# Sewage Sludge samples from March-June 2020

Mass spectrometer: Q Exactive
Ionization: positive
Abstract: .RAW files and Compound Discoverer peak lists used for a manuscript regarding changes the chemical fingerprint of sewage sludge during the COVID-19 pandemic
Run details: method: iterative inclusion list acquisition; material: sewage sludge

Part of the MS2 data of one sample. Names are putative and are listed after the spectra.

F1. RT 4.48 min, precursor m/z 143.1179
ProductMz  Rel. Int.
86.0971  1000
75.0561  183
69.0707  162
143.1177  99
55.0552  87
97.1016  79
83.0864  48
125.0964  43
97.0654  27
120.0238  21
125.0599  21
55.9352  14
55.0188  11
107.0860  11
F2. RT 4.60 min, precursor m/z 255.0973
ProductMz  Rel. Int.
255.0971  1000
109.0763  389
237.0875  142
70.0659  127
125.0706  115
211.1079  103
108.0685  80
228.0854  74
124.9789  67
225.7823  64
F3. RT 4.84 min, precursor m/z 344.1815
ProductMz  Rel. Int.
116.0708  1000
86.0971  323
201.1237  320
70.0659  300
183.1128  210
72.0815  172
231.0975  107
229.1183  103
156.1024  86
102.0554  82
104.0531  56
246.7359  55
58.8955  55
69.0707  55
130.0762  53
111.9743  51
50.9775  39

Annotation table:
F1 (143.1179): The ion is C7H15N2O+. May be an in-source fragment.
Peaks: 143.1177 = C7H15N2O+ precursor; 86.0971 = C5H12N+ (C2H3NO lost); 83.0864 = C6H11+ (CH4N2O lost); 75.0561 = C2H7N2O+ (C5H8 lost); 69.0707 = C5H9+ (C2H6N2O lost); 55.0552 = C4H7+ (C3H8N2O lost)
F2 (255.0973): Ion formula probably C11H15N2O5+.
Peaks: 255.0971 = C11H15N2O5+ precursor; 237.0875 = C11H13N2O4+ (H2O lost); 211.1079 = C10H15N2O3+ (CO2 lost); 125.0706 = C6H9N2O+; 109.0763 = C6H9N2+; 108.0685 = C6H8N2+•; 70.0659 = C4H8N+
F3 (344.1815): Likely formula C15H25N3O6 ([M+H]+, ion C15H26N3O6+). Likely class: Polypeptides.
Chance of each structure for C15H25N3O6 [M+H]+: Ile-Asp-Pro, CCC(C)C(N)C(=O)NC(CC(=O)O)C(=O)N1CCCC1C(=O)O 0.49; Leu-Asp-Pro, CC(C)CC(N)C(=O)NC(CC(=O)O)C(=O)N1CCCC1C(=O)O 0.11; none of these 0.40
Peaks: 231.0975 = C9H15N2O5+; 229.1183 = C10H17N2O4+; 201.1237 = C9H17N2O3+; 183.1128 = C9H15N2O2+; 156.1024 = C8H14NO2+; 116.0708 = C5H10NO2+; 102.0554 = C4H8NO2+; 86.0971 = C5H12N+; 72.0815 = C4H10N+; 70.0659 = C4H8N+; 69.0707 = C5H9+
